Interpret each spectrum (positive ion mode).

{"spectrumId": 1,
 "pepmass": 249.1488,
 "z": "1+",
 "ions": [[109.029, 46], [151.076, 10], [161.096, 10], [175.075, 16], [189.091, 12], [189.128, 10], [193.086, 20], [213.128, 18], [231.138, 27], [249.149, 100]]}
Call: C15H21O3+; most likely C15H20O3 as [M+H]+. No structure assigned. (p = 0.83). tR 393 s.
Peaks:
- 109.029 C6H5O2+
- 151.076 C9H11O2+ loss of C6H10O
- 161.096 C11H13O+ loss of C4H8O2
- 175.075 C11H11O2+ loss of C4H10O
- 189.091 C12H13O2+ loss of C3H8O
- 189.128 C13H17O+ loss of C2H4O2
- 193.086 C11H13O3+ loss of C4H8
- 213.128 C15H17O+ loss of 2 H2O
- 231.138 C15H19O2+ loss of H2O
- 249.149 C15H21O3+ precursor

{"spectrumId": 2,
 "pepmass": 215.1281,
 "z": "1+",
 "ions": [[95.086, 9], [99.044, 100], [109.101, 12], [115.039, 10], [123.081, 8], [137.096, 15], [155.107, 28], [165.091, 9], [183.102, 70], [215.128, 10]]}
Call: Composition C11H19O4+; not identified further. (p = 1.00). tR 409 s.
Peaks:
- 95.086 C7H11+
- 99.044 C5H7O2+
- 109.101 C8H13+
- 115.039 C5H7O3+
- 123.081 C8H11O+ loss of C3H8O3
- 137.096 C9H13O+ loss of C2H6O3
- 155.107 C9H15O2+ loss of C2H4O2
- 165.091 C10H13O2+ loss of CH6O2
- 183.102 C10H15O3+ loss of CH4O
- 215.128 C11H19O4+ precursor

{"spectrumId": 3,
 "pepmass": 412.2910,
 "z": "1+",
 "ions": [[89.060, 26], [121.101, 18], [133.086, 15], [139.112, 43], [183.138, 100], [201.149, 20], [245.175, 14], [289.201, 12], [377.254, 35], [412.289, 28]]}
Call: C19H42NO8+; most likely C19H38O8 as [M+NH4]+. No structure assigned. (p = 0.99). tR 404 s.
Peaks:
- 89.060 C4H9O2+
- 121.101 C9H13+
- 133.086 C6H13O3+
- 139.112 C9H15O+
- 183.138 C11H19O2+
- 201.149 C11H21O3+
- 377.254 C19H37O7+ loss of H2O + NH3
- 412.289 C19H42NO8+ precursor

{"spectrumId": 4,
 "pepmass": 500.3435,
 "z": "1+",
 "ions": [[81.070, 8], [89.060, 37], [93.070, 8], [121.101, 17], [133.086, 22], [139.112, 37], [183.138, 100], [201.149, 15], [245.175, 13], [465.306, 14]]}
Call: C23H50NO10+; most likely C23H46O10 as [M+NH4]+. No structure assigned. (p = 0.99). tR 415 s.
Peaks:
- 81.070 C6H9+
- 89.060 C4H9O2+
- 93.070 C7H9+
- 121.101 C9H13+
- 133.086 C6H13O3+
- 139.112 C9H15O+
- 183.138 C11H19O2+
- 201.149 C11H21O3+
- 245.175 C13H25O4+
- 465.306 C23H45O9+ loss of H2O + NH3

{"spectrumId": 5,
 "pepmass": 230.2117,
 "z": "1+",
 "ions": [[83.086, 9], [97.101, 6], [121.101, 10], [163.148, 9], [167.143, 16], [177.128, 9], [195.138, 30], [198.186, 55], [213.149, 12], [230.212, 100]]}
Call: C13H28NO2+; most likely C13H27NO2 as [M+H]+. No structure assigned. (p = 0.91). tR 418 s.
Peaks:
- 83.086 C6H11+
- 97.101 C7H13+
- 121.101 C9H13+
- 163.148 C12H19+ loss of CH9NO2
- 167.143 C11H19O+ loss of C2H9NO
- 198.186 C12H24NO+ loss of CH4O
- 230.212 C13H28NO2+ precursor

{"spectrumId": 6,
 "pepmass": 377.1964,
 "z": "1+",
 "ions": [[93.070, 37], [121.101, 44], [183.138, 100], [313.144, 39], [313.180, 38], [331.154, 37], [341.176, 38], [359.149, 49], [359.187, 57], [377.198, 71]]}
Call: Composition C21H29O6+; not identified further. (p = 0.99). tR 404 s.
Structure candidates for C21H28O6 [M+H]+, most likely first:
- picrasin B, COC1=C(C)C2CC(=O)OC3CC4C(C)CC(O)C(=O)C4(C)C(C1=O)C32C: 0.10
- other: 0.90
Peaks:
- 93.070 C7H9+
- 121.101 C9H13+
- 183.138 C11H19O2+
- 313.144 C19H21O4+ loss of C2H8O2
- 313.180 C20H25O3+ loss of CH2O2 + H2O
- 331.154 C19H23O5+ loss of C2H6O
- 341.176 C21H25O4+ loss of 2 H2O
- 359.187 C21H27O5+ loss of H2O
- 377.198 C21H29O6+ precursor

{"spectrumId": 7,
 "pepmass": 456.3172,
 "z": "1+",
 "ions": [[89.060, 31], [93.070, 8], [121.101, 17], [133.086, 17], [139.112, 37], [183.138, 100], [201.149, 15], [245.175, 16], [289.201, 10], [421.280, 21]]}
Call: C21H46NO9+; most likely C21H42O9 as [M+NH4]+. No structure assigned. (p = 0.99). tR 410 s.
Structure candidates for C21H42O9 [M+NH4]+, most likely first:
- O=C(CCCCCCCCO)OCCOCCOCCOCCOCCOCCO (in silico): 0.07
- O=C(O)CCCCCCCCOCCOCCOCCOCCOCCOCCO (in silico): 0.03
- other: 0.90
Peaks:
- 89.060 C4H9O2+
- 93.070 C7H9+
- 121.101 C9H13+
- 133.086 C6H13O3+
- 139.112 C9H15O+
- 183.138 C11H19O2+
- 201.149 C11H21O3+
- 245.175 C13H25O4+
- 421.280 C21H41O8+ loss of H2O + NH3

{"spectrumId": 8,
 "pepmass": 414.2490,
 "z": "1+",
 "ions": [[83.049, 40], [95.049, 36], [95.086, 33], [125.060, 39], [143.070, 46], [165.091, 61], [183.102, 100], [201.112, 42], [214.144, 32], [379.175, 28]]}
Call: C21H36NO7+; most likely C21H35NO7 as [M+H]+. No structure assigned. (p = 0.90). tR 416 s.
Peaks:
- 83.049 C5H7O+
- 95.049 C6H7O+
- 95.086 C7H11+
- 125.060 C7H9O2+
- 143.070 C7H11O3+
- 165.091 C10H13O2+
- 183.102 C10H15O3+
- 201.112 C10H17O4+
- 214.144 C11H20NO3+

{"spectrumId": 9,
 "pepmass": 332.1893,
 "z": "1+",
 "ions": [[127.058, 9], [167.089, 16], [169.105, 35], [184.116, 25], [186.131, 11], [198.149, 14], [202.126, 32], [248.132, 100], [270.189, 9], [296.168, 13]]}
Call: C16H30NO4S+; most likely C16H29NO4S as [M+H]+. No structure assigned. (p = 0.90). tR 411 s.
Peaks:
- 127.058 C7H11S+
- 167.089 C10H15S+
- 169.105 C10H17S+
- 184.116 C10H18NS+
- 186.131 C10H20NS+
- 198.149 C11H20NO2+
- 202.126 C10H20NOS+
- 248.132 C11H22NO3S+ loss of C5H8O
- 270.189 C15H28NOS+ loss of CH2O3
- 296.168 C16H26NO2S+ loss of 2 H2O

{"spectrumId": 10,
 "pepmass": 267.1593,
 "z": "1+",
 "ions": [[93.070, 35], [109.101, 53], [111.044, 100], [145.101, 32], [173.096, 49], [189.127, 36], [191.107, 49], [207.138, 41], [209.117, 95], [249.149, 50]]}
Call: Composition C15H23O4+; not identified further. (p = 1.00). tR 398 s.
Peaks:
- 93.070 C7H9+
- 109.101 C8H13+
- 111.044 C6H7O2+
- 145.101 C11H13+
- 173.096 C12H13O+ loss of C3H10O3
- 189.127 C13H17O+ loss of C2H6O3
- 191.107 C12H15O2+ loss of C3H8O2
- 207.138 C13H19O2+ loss of C2H4O2
- 209.117 C12H17O3+ loss of C3H6O
- 249.149 C15H21O3+ loss of H2O

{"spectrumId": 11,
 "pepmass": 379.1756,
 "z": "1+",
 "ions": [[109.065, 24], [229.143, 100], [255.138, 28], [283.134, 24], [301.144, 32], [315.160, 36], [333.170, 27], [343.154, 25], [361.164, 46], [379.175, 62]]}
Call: C20H27O7+; most likely C20H26O7 as [M+H]+. No structure assigned. (p = 0.94). tR 412 s.
Peaks:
- 109.065 C7H9O+
- 229.143 C12H21O4+
- 255.138 C17H19O2+
- 283.134 C18H19O3+ loss of C2H8O4
- 301.144 C18H21O4+ loss of C2H6O3
- 315.160 C19H23O4+ loss of CH2O2 + H2O
- 333.170 C19H25O5+ loss of CH2O2
- 343.154 C20H23O5+ loss of 2 H2O
- 361.164 C20H25O6+ loss of H2O
- 379.175 C20H27O7+ precursor

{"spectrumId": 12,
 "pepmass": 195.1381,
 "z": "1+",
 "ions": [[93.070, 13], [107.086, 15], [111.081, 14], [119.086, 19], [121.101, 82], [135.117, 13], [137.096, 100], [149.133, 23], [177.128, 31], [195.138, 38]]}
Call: Composition C12H19O2+; not identified further. (p = 1.00). tR 403 s.
Peaks:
- 93.070 C7H9+
- 107.086 C8H11+ loss of C4H8O2
- 111.081 C7H11O+ loss of C5H8O
- 119.086 C9H11+ loss of C3H8O2
- 121.101 C9H13+ loss of C3H6O2
- 135.117 C10H15+ loss of C2H4O2
- 137.096 C9H13O+ loss of C3H6O
- 149.133 C11H17+ loss of CH2O2
- 177.128 C12H17O+ loss of H2O
- 195.138 C12H19O2+ precursor

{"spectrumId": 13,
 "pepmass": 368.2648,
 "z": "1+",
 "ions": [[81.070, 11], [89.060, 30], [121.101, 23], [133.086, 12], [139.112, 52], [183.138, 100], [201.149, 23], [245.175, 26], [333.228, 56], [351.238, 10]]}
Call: C17H38NO7+; most likely C17H34O7 as [M+NH4]+. No structure assigned. (p = 1.00). tR 397 s.
Peaks:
- 81.070 C6H9+
- 89.060 C4H9O2+
- 121.101 C9H13+
- 133.086 C6H13O3+
- 139.112 C9H15O+
- 183.138 C11H19O2+
- 201.149 C11H21O3+
- 333.228 C17H33O6+ loss of H2O + NH3
- 351.238 C17H35O7+ loss of NH3

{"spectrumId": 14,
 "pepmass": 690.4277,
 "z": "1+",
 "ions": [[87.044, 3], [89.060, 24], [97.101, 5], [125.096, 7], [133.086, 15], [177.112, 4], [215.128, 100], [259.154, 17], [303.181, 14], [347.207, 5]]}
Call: C31H64NO15+; most likely C31H60O15 as [M+NH4]+. No structure assigned. (p = 0.98). tR 414 s.
Structure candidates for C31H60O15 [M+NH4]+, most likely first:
- O=C(O)CCCCCCCC(=O)OCCOCCOCCOCCOCCOCCOCCOCCOCCOCCOCCO (in silico): 0.20
- other: 0.80
Peaks:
- 89.060 C4H9O2+
- 97.101 C7H13+
- 125.096 C8H13O+
- 133.086 C6H13O3+
- 215.128 C11H19O4+
- 259.154 C13H23O5+
- 303.181 C15H27O6+
- 347.207 C17H31O7+

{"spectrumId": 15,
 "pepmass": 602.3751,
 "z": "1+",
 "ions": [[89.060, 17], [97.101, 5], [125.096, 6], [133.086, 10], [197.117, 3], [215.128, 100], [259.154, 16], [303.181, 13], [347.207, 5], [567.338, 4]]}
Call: C27H56NO13+; most likely C27H52O13 as [M+NH4]+. No structure assigned. (p = 0.98). tR 405 s.
Structure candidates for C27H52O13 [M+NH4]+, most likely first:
- O=C(O)CCCCCCCC(=O)OCCOCCOCCOCCOCCOCCOCCOCCOCCO (in silico): 0.15
- O=C(CCCCCCCC(=O)OCCOCCOCCOCCOCCO)OCCOCCOCCOCCO (in silico): 0.07
- other: 0.78
Peaks:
- 89.060 C4H9O2+
- 97.101 C7H13+
- 125.096 C8H13O+
- 133.086 C6H13O3+
- 215.128 C11H19O4+
- 259.154 C13H23O5+
- 303.181 C15H27O6+
- 567.338 C27H51O12+ loss of H2O + NH3

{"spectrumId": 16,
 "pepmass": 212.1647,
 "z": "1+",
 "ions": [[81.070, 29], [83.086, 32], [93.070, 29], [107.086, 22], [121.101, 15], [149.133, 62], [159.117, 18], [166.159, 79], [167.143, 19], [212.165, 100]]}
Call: Composition C12H22NO2+; not identified further. (p = 1.00). tR 398 s.
Peaks:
- 81.070 C6H9+
- 83.086 C6H11+
- 93.070 C7H9+
- 107.086 C8H11+
- 121.101 C9H13+ loss of C3H9NO2
- 149.133 C11H17+ loss of CH5NO2
- 159.117 C12H15+ loss of 2 H2O + NH3
- 166.159 C11H20N+ loss of CH2O2
- 167.143 C11H19O+ loss of CH3NO
- 212.165 C12H22NO2+ precursor

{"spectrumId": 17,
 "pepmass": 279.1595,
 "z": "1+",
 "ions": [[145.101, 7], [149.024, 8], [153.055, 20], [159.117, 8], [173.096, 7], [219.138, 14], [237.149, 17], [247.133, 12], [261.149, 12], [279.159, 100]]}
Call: Composition C16H23O4+; not identified further. (p = 1.00). tR 403 s.
Peaks:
- 145.101 C11H13+
- 149.024 C8H5O3+
- 153.055 C8H9O3+
- 159.117 C12H15+
- 173.096 C12H13O+
- 219.138 C14H19O2+ loss of C2H4O2
- 237.149 C14H21O3+ loss of C2H2O
- 247.133 C15H19O3+ loss of CH4O
- 261.149 C16H21O3+ loss of H2O
- 279.159 C16H23O4+ precursor

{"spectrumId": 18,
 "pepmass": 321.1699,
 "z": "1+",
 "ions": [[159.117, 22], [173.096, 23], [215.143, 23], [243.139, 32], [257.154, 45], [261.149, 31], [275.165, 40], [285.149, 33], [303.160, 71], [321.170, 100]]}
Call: C18H25O5+; most likely C18H24O5 as [M+H]+. No structure assigned. (p = 0.90). tR 395 s.
Peaks:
- 159.117 C12H15+
- 173.096 C12H13O+
- 215.143 C15H19O+
- 243.139 C16H19O2+ loss of C2H6O3
- 257.154 C17H21O2+ loss of CH2O2 + H2O
- 261.149 C16H21O3+ loss of C2H4O2
- 275.165 C17H23O3+ loss of CH2O2
- 285.149 C18H21O3+ loss of 2 H2O
- 303.160 C18H23O4+ loss of H2O
- 321.170 C18H25O5+ precursor

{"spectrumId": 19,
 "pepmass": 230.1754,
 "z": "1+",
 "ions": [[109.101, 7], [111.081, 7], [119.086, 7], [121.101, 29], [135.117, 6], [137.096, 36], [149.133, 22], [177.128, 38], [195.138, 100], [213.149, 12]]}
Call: C12H24NO3+; most likely C12H20O3 as [M+NH4]+. No structure assigned. Class: Lactones. (p = 0.97). tR 404 s.
Peaks:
- 109.101 C8H13+
- 111.081 C7H11O+
- 119.086 C9H11+
- 121.101 C9H13+
- 135.117 C10H15+ loss of C2H9NO3
- 137.096 C9H13O+ loss of C3H11NO2
- 149.133 C11H17+ loss of CH7NO3
- 177.128 C12H17O+ loss of 2 H2O + NH3
- 195.138 C12H19O2+ loss of H2O + NH3
- 213.149 C12H21O3+ loss of NH3

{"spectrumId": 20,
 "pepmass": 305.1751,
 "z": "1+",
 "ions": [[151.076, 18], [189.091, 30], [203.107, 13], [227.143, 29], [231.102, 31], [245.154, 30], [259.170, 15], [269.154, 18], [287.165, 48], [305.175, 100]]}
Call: Composition C18H25O4+; not identified further. (p = 1.00). tR 412 s.
Peaks:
- 151.076 C9H11O2+
- 189.091 C12H13O2+
- 203.107 C13H15O2+
- 227.143 C16H19O+ loss of C2H6O3
- 231.102 C14H15O3+ loss of C4H10O
- 245.154 C16H21O2+ loss of C2H4O2
- 259.170 C17H23O2+ loss of CH2O2
- 269.154 C18H21O2+ loss of 2 H2O
- 287.165 C18H23O3+ loss of H2O
- 305.175 C18H25O4+ precursor

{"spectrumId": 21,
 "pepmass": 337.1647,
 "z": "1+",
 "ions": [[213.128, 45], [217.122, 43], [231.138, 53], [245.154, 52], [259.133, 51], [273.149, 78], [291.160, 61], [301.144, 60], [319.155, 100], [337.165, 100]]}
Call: C18H25O6+; most likely C18H24O6 as [M+H]+. No structure assigned. (p = 0.93). tR 400 s.
Peaks:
- 213.128 C15H17O+
- 217.122 C14H17O2+
- 231.138 C15H19O2+
- 245.154 C16H21O2+ loss of C2H4O4
- 259.133 C16H19O3+ loss of C2H6O3
- 273.149 C17H21O3+ loss of CH2O2 + H2O
- 291.160 C17H23O4+ loss of CH2O2
- 301.144 C18H21O4+ loss of 2 H2O
- 319.155 C18H23O5+ loss of H2O
- 337.165 C18H25O6+ precursor

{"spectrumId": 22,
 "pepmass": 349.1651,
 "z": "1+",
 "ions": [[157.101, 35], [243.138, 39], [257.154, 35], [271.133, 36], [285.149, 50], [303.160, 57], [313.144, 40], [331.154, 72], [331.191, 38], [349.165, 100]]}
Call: C19H25O6+; most likely C19H24O6 as [M+H]+. No structure assigned. (p = 0.87). tR 395 s.
Peaks:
- 157.101 C12H13+
- 243.138 C16H19O2+
- 257.154 C17H21O2+ loss of C2H4O4
- 271.133 C17H19O3+ loss of C2H6O3
- 285.149 C18H21O3+ loss of CH2O2 + H2O
- 303.160 C18H23O4+ loss of CH2O2
- 313.144 C19H21O4+ loss of 2 H2O
- 331.154 C19H23O5+ loss of H2O
- 349.165 C19H25O6+ precursor

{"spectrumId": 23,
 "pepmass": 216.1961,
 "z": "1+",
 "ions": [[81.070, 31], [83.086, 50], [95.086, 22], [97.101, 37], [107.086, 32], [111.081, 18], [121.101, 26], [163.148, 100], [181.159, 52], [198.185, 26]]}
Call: Composition C12H26NO2+; not identified further. (p = 1.00). tR 408 s.
Peaks:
- 81.070 C6H9+
- 83.086 C6H11+
- 95.086 C7H11+
- 97.101 C7H13+
- 107.086 C8H11+
- 111.081 C7H11O+
- 121.101 C9H13+ loss of C3H13NO2
- 163.148 C12H19+ loss of 2 H2O + NH3
- 181.159 C12H21O+ loss of H2O + NH3
- 198.185 C12H24NO+ loss of H2O

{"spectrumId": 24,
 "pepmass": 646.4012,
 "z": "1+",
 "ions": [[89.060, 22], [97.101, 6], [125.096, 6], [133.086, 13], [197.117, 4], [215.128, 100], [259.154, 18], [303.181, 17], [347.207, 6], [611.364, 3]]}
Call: C29H60NO14+; most likely C29H56O14 as [M+NH4]+. No structure assigned. (p = 0.99). tR 410 s.
Structure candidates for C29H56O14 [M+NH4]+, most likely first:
- O=C(O)CCCCCCCC(=O)OCCOCCOCCOCCOCCOCCOCCOCCOCCOCCO (in silico): 0.16
- other: 0.84
Peaks:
- 89.060 C4H9O2+
- 97.101 C7H13+
- 125.096 C8H13O+
- 133.086 C6H13O3+
- 215.128 C11H19O4+
- 259.154 C13H23O5+
- 303.181 C15H27O6+
- 347.207 C17H31O7+

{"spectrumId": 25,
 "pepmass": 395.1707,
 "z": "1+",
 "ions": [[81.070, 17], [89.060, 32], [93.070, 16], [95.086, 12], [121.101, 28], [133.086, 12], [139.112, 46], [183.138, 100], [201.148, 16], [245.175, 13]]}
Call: C20H27O8+; most likely C20H26O8 as [M+H]+. No structure assigned. (p = 0.95). tR 402 s.
Peaks:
- 81.070 C6H9+
- 89.060 C4H9O2+
- 93.070 C7H9+
- 95.086 C7H11+
- 121.101 C9H13+
- 133.086 C6H13O3+
- 139.112 C9H15O+
- 183.138 C11H19O2+
- 201.148 C11H21O3+

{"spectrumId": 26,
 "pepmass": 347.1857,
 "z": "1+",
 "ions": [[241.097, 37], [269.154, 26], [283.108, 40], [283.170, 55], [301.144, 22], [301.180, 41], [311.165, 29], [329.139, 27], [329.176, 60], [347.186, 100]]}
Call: Composition C20H27O5+; not identified further. (p = 1.00). tR 413 s.
Peaks:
- 269.154 C18H21O2+ loss of C2H6O3
- 283.170 C19H23O2+ loss of CH2O2 + H2O
- 301.144 C18H21O4+ loss of C2H6O
- 301.180 C19H25O3+ loss of CH2O2
- 311.165 C20H23O3+ loss of 2 H2O
- 329.176 C20H25O4+ loss of H2O
- 347.186 C20H27O5+ precursor

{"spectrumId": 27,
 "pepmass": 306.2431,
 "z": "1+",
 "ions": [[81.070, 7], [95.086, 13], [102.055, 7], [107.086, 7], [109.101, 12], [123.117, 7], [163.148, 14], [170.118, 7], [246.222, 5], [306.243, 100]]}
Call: Composition C19H32NO2+; not identified further. (p = 0.99). tR 399 s.
Peaks:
- 81.070 C6H9+
- 95.086 C7H11+
- 102.055 C4H8NO2+
- 107.086 C8H11+
- 109.101 C8H13+
- 123.117 C9H15+
- 163.148 C12H19+
- 170.118 C9H16NO2+
- 246.222 C17H28N+ loss of C2H4O2
- 306.243 C19H32NO2+ precursor

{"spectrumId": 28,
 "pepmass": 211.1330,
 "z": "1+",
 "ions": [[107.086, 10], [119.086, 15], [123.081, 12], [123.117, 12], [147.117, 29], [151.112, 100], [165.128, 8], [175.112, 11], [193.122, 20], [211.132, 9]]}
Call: C12H19O3+; most likely C12H18O3 as [M+H]+. No structure assigned. (p = 0.86). tR 420 s.
Peaks:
- 107.086 C8H11+
- 119.086 C9H11+ loss of C3H8O3
- 123.081 C8H11O+ loss of C4H8O2
- 123.117 C9H15+ loss of C3H4O3
- 147.117 C11H15+ loss of CH2O2 + H2O
- 151.112 C10H15O+ loss of C2H4O2
- 165.128 C11H17O+ loss of CH2O2
- 175.112 C12H15O+ loss of 2 H2O
- 193.122 C12H17O2+ loss of H2O
- 211.132 C12H19O3+ precursor

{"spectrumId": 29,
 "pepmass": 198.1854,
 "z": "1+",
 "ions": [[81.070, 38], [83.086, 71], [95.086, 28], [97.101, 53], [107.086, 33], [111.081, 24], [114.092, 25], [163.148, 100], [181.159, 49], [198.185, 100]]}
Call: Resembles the [M+H-H2O]+ spectrum of 3-hydroxylauric acid (CCCCCCCCCC(O)CC(=O)O, m/z 199.1693); the precursor differs by +HN -O. That gives C12H24NO+. Probably O replaced by NH (such as acid to amide); the site is not known. The link is tentative. Co-elutes with scan 23, which gives this ion as a fragment: possibly formed in the source. tR 408 s.
Peaks:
- 81.070 C6H9+
- 83.086 C6H11+
- 95.086 C7H11+
- 97.101 C7H13+
- 107.086 C8H11+ loss of C4H13NO
- 111.081 C7H11O+ loss of C5H13N
- 114.092 C6H12NO+ loss of C6H12
- 163.148 C12H19+ loss of H2O + NH3
- 181.159 C12H21O+ loss of NH3
- 198.185 C12H24NO+ precursor

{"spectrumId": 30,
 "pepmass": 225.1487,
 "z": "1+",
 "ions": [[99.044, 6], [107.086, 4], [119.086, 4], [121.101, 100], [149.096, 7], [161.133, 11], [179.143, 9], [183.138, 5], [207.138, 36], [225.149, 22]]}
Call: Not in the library, but it fragments like 2-Methyl-3-methoxy-4-phenylbutyric acid (COC(Cc1ccccc1)C(C)C(=O)O) offset by +16.0313 = +CH4. Likely C13H20O3, observed as [M+H]+. Treat the relationship as a lead only. tR 394 s.
Peaks:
- 107.086 C8H11+
- 119.086 C9H11+
- 121.101 C9H13+
- 149.096 C10H13O+ loss of C3H8O2
- 161.133 C12H17+ loss of CH2O2 + H2O
- 179.143 C12H19O+ loss of CH2O2
- 183.138 C11H19O2+ loss of C2H2O
- 207.138 C13H19O2+ loss of H2O
- 225.149 C13H21O3+ precursor

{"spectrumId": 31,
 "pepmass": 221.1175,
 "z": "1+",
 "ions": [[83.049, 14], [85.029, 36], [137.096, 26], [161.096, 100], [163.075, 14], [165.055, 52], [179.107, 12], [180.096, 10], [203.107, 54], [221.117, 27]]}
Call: Composition C13H17O3+; not identified further. (p = 1.00). tR 396 s.
Peaks:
- 83.049 C5H7O+
- 85.029 C4H5O2+
- 137.096 C9H13O+ loss of C4H4O2
- 161.096 C11H13O+ loss of C2H4O2
- 163.075 C10H11O2+ loss of C3H6O
- 165.055 C9H9O3+ loss of C4H8
- 179.107 C11H15O2+ loss of C2H2O
- 203.107 C13H15O2+ loss of H2O
- 221.117 C13H17O3+ precursor

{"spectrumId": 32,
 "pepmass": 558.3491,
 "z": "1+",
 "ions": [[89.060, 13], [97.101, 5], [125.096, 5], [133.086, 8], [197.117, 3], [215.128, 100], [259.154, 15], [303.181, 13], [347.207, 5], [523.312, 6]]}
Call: C25H52NO12+; most likely C25H48O12 as [M+NH4]+. No structure assigned. (p = 1.00). tR 400 s.
Structure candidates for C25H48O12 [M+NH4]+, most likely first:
- O=C(O)CCCCCCCC(=O)OCCOCCOCCOCCOCCOCCOCCOCCO (in silico): 0.13
- O=C(CCCCCCCC(=O)OCCOCCOCCOCCO)OCCOCCOCCOCCO (in silico): 0.09
- other: 0.78
Peaks:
- 89.060 C4H9O2+
- 97.101 C7H13+
- 125.096 C8H13O+
- 133.086 C6H13O3+
- 215.128 C11H19O4+
- 259.154 C13H23O5+
- 303.181 C15H27O6+
- 523.312 C25H47O11+ loss of H2O + NH3

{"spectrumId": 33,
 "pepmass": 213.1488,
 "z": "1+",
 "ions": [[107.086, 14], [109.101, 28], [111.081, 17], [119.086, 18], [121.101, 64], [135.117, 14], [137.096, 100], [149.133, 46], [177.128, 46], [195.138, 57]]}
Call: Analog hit: Loliolide | CC1(C)CC(O)CC2(C)OC(=O)C=C12 | [M+H]+ | delta +16.0313 | +CH4. Likely C12H20O3, observed as [M+H]+. The formula is firmer than the structure. tR 403 s.
Peaks:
- 107.086 C8H11+
- 109.101 C8H13+
- 111.081 C7H11O+
- 119.086 C9H11+ loss of C3H10O3
- 121.101 C9H13+ loss of C3H8O3
- 135.117 C10H15+ loss of C2H6O3
- 137.096 C9H13O+ loss of C3H8O2
- 149.133 C11H17+ loss of CH2O2 + H2O
- 177.128 C12H17O+ loss of 2 H2O
- 195.138 C12H19O2+ loss of H2O

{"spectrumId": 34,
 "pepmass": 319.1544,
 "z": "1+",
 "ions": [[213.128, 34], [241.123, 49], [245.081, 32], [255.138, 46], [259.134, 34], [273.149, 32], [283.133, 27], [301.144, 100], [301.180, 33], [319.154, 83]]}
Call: Composition C18H23O5+; not identified further. (p = 1.00). tR 419 s.
Peaks:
- 213.128 C15H17O+
- 241.123 C16H17O2+ loss of C2H6O3
- 245.081 C14H13O4+ loss of C4H10O
- 255.138 C17H19O2+ loss of CH2O2 + H2O
- 259.134 C16H19O3+ loss of C2H4O2
- 273.149 C17H21O3+ loss of CH2O2
- 283.133 C18H19O3+ loss of 2 H2O
- 301.144 C18H21O4+ loss of H2O
- 319.154 C18H23O5+ precursor

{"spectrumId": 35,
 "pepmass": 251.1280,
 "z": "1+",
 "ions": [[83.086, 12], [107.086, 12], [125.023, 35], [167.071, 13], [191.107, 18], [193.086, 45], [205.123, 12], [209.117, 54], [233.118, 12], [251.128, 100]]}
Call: Composition C14H19O4+; not identified further. (p = 1.00). tR 418 s.
Peaks:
- 83.086 C6H11+
- 107.086 C8H11+
- 125.023 C6H5O3+
- 167.071 C9H11O3+ loss of C5H8O
- 191.107 C12H15O2+ loss of C2H4O2
- 193.086 C11H13O3+ loss of C3H6O
- 205.123 C13H17O2+ loss of CH2O2
- 209.117 C12H17O3+ loss of C2H2O
- 233.118 C14H17O3+ loss of H2O
- 251.128 C14H19O4+ precursor

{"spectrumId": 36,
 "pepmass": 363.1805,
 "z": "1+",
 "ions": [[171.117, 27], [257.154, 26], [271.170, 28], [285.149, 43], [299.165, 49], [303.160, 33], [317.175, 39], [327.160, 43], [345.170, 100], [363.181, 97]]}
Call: C20H27O6+; most likely C20H26O6 as [M+H]+. No structure assigned. (p = 0.92). tR 406 s.
Peaks:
- 171.117 C13H15+
- 257.154 C17H21O2+
- 271.170 C18H23O2+ loss of C2H4O4
- 285.149 C18H21O3+ loss of C2H6O3
- 299.165 C19H23O3+ loss of CH2O2 + H2O
- 303.160 C18H23O4+ loss of C2H4O2
- 317.175 C19H25O4+ loss of CH2O2
- 327.160 C20H23O4+ loss of 2 H2O
- 345.170 C20H25O5+ loss of H2O
- 363.181 C20H27O6+ precursor

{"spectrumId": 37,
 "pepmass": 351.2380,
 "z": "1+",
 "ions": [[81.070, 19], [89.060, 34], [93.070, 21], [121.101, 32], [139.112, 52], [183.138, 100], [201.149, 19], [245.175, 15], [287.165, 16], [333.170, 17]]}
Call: C17H35O7+; most likely C17H34O7 as [M+H]+. No structure assigned. (p = 0.99). tR 397 s.
Peaks:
- 81.070 C6H9+
- 89.060 C4H9O2+
- 93.070 C7H9+
- 121.101 C9H13+
- 139.112 C9H15O+
- 183.138 C11H19O2+
- 201.149 C11H21O3+
- 245.175 C13H25O4+

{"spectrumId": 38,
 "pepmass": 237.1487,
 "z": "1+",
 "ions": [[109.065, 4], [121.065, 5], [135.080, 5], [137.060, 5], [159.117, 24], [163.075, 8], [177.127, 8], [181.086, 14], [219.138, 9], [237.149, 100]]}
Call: C14H21O3+; most likely C14H20O3 as [M+H]+. No structure assigned. (p = 0.90). tR 398 s.
Peaks:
- 109.065 C7H9O+
- 121.065 C8H9O+
- 135.080 C9H11O+
- 137.060 C8H9O2+
- 159.117 C12H15+ loss of C2H6O3
- 163.075 C10H11O2+ loss of C4H10O
- 177.127 C12H17O+ loss of C2H4O2
- 181.086 C10H13O3+ loss of C4H8
- 219.138 C14H19O2+ loss of H2O
- 237.149 C14H21O3+ precursor

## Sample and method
Source given for the study: environmental samples
MS platform: Q Exactive
Material: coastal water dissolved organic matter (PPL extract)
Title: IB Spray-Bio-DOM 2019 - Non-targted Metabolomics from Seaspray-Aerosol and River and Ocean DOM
